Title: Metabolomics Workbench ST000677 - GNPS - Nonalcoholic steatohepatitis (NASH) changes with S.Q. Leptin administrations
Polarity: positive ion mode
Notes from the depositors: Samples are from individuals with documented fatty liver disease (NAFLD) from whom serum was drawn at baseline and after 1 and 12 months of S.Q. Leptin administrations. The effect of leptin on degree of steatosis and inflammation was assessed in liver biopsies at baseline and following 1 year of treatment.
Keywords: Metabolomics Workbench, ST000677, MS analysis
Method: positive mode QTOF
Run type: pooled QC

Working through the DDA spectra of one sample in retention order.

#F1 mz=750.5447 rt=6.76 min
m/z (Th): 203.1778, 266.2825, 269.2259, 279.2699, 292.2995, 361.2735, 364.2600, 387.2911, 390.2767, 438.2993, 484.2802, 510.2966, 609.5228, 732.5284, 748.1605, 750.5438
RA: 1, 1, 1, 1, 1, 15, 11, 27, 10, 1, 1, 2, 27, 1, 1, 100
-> Main product ions: 364.2600 C18H39NO4P+, 361.2735 C23H37O3+. Ion C43H77NO7P+, likely [M+H]+ of C43H76NO7P; structure open. Likely class: Glycerophospholipids.

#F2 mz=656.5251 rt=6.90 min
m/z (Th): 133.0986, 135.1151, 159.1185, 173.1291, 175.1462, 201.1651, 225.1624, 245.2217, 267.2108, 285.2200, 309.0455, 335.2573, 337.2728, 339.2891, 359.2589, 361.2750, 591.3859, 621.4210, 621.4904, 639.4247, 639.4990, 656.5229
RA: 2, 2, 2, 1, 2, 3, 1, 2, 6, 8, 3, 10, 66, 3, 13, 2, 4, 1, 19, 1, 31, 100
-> Main product ions: 639.4990 C41H67O5+, 621.4904 C41H65O4+, 359.2589 C23H35O3+, 337.2728 C21H37O3+, 335.2573 C21H35O3+, 285.2200 C20H29O+. Head-group and chain ions give diacylglycerol: DG 18:2_20:5, C41H66O5, [M+NH4]+.

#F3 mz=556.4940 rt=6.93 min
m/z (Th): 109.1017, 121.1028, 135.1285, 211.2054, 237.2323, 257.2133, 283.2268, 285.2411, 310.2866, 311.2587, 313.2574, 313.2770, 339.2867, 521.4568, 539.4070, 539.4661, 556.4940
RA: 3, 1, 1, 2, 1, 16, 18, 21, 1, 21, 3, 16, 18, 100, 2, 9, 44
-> Peaks explained: 521.4568 C33H61O4+, 311.2587 C19H35O3+, 285.2411 C17H33O3+. diacylglycerol; DG 30:1; C33H62O5; [M+NH4]+.

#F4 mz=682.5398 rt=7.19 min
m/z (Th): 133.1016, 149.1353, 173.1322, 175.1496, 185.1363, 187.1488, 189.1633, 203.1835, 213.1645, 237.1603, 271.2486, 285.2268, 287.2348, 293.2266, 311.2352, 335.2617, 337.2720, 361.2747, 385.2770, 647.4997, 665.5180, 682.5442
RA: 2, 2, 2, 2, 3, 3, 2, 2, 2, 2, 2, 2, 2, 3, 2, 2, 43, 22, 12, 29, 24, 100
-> Fragments: 647.4997 C43H67O4+, 361.2747 C23H37O3+, 337.2720 C21H37O3+, 293.2266 C22H29+. Level 3: DG 40:8 | C43H68O5 | [M+NH4]+.

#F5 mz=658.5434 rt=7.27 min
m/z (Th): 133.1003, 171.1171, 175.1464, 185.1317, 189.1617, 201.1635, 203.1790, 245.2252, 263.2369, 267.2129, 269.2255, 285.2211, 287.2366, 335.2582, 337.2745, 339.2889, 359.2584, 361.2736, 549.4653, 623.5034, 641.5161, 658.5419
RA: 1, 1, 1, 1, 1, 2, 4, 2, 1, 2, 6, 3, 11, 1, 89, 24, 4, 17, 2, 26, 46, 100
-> Fragments: 641.5161 C41H69O5+, 337.2745 C21H37O3+. DG 18:2_20:4, C41H68O5, [M+NH4]+; diacylglycerol by its class-specific fragments.

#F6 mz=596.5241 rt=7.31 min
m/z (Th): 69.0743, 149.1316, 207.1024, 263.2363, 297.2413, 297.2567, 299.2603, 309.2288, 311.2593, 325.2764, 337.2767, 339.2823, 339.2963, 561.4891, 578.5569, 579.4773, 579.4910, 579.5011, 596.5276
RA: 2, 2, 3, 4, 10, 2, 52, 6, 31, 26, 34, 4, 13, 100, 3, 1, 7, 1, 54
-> Fragments: 561.4891 C36H65O4+, 311.2593 C19H35O3+, 297.2413 C18H33O3+, 263.2363 C18H31O+. The ion is C36H70NO5+. Likely class: Glycerolipids.

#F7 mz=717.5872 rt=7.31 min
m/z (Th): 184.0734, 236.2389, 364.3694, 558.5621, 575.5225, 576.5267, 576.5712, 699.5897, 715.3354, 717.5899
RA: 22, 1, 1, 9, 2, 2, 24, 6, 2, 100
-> Fragments: 576.5712 C38H74NO2+, 558.5621 C38H72NO+, 184.0734 C5H15NO4P+. The ion is C40H82N2O6P+. Likely class: Organic phosphoric acids and derivatives.

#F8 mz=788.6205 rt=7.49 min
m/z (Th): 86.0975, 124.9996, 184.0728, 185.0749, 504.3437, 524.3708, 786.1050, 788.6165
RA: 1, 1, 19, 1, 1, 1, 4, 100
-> Main product ions: 524.3708 C26H55NO7P+, 184.0728 C5H15NO4P+, 124.9996 C2H6O4P+. phosphatidylcholine; PC 36:1; C44H86NO8P; [M+H]+.

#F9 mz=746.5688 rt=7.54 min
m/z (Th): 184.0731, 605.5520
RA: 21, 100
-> Assigned ions: 605.5520 C39H73O4+, 184.0731 C5H15NO4P+. The ion is C41H81NO8P+. Likely class: Glycerophospholipids.

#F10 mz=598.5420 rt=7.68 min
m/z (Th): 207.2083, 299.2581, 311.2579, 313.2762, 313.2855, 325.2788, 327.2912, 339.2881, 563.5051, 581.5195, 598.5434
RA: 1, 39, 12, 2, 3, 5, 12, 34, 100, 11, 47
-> Main product ions: 563.5051 C36H67O4+, 299.2581 C18H35O3+. DG 33:1, C36H68O5, [M+NH4]+; diacylglycerol by its class-specific fragments.

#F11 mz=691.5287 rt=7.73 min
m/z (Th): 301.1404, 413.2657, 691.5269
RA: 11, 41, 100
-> Ion formula probably C43H72NaO5+.

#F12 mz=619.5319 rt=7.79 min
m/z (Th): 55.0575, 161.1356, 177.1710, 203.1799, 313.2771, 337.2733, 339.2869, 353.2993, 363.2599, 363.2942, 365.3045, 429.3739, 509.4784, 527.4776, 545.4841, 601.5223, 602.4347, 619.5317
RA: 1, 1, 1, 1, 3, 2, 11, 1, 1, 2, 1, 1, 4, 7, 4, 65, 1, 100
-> Fragment formulas: 601.5223 C39H69O4+, 339.2869 C21H39O3+. Ion C39H71O5+, likely [M+H]+ of C39H70O5; structure open. Likely class: Glycerolipids.

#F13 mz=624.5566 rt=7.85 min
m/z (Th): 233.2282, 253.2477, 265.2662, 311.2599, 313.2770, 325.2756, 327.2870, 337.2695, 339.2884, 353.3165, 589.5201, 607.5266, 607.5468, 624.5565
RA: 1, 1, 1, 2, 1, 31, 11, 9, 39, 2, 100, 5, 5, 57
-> Fragments: 607.5266 C38H71O5+, 589.5201 C38H69O4+, 339.2884 C21H39O3+, 327.2870 C20H39O3+. The ion is C38H74NO5+. Likely class: Glycerolipids.

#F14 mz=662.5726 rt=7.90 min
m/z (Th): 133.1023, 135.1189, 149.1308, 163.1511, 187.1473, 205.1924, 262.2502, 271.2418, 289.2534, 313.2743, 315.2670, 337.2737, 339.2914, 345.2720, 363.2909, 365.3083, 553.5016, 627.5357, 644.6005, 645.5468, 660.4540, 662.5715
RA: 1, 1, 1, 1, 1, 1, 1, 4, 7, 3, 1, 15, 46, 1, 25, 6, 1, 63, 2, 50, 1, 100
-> Peaks explained: 645.5468 C41H73O5+, 627.5357 C41H71O4+, 337.2737 C21H37O3+, 289.2534 C20H33O+. The ion is C41H76NO5+. Likely class: Glycerolipids.

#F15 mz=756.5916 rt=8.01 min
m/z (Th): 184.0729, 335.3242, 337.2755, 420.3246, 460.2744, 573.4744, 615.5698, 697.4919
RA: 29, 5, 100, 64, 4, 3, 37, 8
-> Main product ions: 615.5698 C41H75O3+, 420.3246 C22H47NO4P+, 184.0729 C5H15NO4P+. The ion is C43H83NO7P+. Likely class: Glycerophospholipids.

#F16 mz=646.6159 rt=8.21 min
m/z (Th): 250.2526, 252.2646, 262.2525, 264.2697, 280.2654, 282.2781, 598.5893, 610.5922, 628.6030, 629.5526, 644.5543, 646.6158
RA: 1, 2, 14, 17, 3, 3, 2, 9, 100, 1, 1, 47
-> Main product ions: 628.6030 C42H78NO2+, 264.2697 C18H34N+, 262.2525 C18H32N+. The ion is C42H80NO3+. Likely class: Sphingolipids.

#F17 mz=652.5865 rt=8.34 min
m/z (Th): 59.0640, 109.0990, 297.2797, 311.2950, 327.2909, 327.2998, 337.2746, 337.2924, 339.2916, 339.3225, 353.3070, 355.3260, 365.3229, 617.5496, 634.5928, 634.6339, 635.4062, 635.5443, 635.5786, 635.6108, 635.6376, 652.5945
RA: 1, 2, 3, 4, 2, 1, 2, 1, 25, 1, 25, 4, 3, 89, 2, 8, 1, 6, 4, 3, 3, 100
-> Fragment formulas: 617.5496 C40H73O4+, 311.2950 C20H39O2+. Level 4: C40H78NO5+.

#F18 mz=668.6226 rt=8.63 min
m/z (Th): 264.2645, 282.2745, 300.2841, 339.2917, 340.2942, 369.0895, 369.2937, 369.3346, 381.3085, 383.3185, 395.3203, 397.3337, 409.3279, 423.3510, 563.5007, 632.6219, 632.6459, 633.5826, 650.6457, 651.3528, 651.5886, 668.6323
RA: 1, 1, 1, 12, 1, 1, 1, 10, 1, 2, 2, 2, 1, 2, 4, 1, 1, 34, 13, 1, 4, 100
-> Main product ions: 651.5886 C41H79O5+, 633.5826 C41H77O4+, 369.3346 C23H45O3+. Formula only (level 4): ion C41H82NO5+; adduct uncertain.

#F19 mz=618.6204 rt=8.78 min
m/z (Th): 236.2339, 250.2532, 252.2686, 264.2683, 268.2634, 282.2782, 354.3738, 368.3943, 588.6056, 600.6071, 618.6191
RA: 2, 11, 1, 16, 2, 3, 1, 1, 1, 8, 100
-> Fragments: 600.6071 C41H78NO+, 588.6056 C40H78NO+, 282.2782 C18H36NO+, 268.2634 C17H34NO+, 264.2683 C18H34N+, 250.2532 C17H32N+. ceramide; Cer 41:1;O2; C41H81NO3; [M+H-H2O]+.

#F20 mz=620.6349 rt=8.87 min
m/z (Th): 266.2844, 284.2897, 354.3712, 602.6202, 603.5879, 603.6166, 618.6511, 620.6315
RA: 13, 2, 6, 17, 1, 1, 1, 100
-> Peaks explained: 602.6202 C41H80NO+, 266.2844 C18H36N+. The ion is C41H82NO2+. Likely class: Sphingolipids.
Ranked candidates for C41H81NO2 [M+H]+: CCCCCCCCCCCCCC=CC(O)C(C)NC(=O)CCCCCCCCCCCCCCCCCCCCCC (in silico) 21%; not listed 79%

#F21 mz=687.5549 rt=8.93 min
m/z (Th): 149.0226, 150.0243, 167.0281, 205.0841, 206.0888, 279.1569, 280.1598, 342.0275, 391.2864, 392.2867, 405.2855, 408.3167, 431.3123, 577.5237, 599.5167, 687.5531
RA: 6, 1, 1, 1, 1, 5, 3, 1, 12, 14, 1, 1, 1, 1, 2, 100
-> Ion formula probably C41H76NaO6+.

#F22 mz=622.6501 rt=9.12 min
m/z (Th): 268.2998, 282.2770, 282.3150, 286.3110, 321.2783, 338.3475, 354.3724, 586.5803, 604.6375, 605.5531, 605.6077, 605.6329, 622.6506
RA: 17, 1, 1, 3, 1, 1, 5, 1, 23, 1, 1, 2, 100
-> Fragment formulas: 604.6375 C41H82NO+, 354.3724 C23H48NO+, 268.2998 C18H38N+. Ion C41H84NO2+, likely [M+H]+ of C41H83NO2; structure open. Likely class: Fatty Acyls.
Ranked candidates for C41H83NO2 [M+H]+: CCCCCCCCCCCCCCCCCCCCCCC(=O)NC(C)C(O)CCCCCCCCCCCCCCC (in silico) 19%; not listed 81%

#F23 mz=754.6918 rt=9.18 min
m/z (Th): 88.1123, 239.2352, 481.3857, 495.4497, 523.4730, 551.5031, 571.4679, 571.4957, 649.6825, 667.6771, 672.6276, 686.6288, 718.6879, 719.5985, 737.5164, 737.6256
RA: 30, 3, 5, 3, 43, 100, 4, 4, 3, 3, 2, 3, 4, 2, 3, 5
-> Fragments: 571.4957 C34H67O6+, 551.5031 C35H67O4+, 523.4730 C33H63O4+. The ion is C46H92NO6+. Likely class: Glycerolipids.

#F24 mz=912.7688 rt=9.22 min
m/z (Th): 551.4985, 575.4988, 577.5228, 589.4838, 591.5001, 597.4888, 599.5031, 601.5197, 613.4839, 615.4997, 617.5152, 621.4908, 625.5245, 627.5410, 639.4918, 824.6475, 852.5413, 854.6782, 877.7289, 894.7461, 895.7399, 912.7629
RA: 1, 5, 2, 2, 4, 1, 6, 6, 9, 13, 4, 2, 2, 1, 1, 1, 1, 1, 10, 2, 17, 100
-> Peaks explained: 895.7399 C57H99O7+, 877.7289 C57H97O6+, 615.4997 C39H67O5+. The ion is C57H102NO7+. Likely class: Glycerolipids.

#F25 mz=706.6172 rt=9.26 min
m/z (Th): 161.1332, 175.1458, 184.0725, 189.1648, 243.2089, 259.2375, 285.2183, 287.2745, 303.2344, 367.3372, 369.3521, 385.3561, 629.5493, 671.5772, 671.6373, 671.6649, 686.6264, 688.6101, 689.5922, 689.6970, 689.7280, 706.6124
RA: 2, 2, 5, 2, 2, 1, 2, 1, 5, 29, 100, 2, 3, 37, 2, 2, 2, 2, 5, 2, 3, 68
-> Peaks explained: 671.5772 C47H75O2+, 369.3521 C27H45+, 367.3372 C27H43+. [M+NH4]+ of CE 20:4;O, C47H76O3.
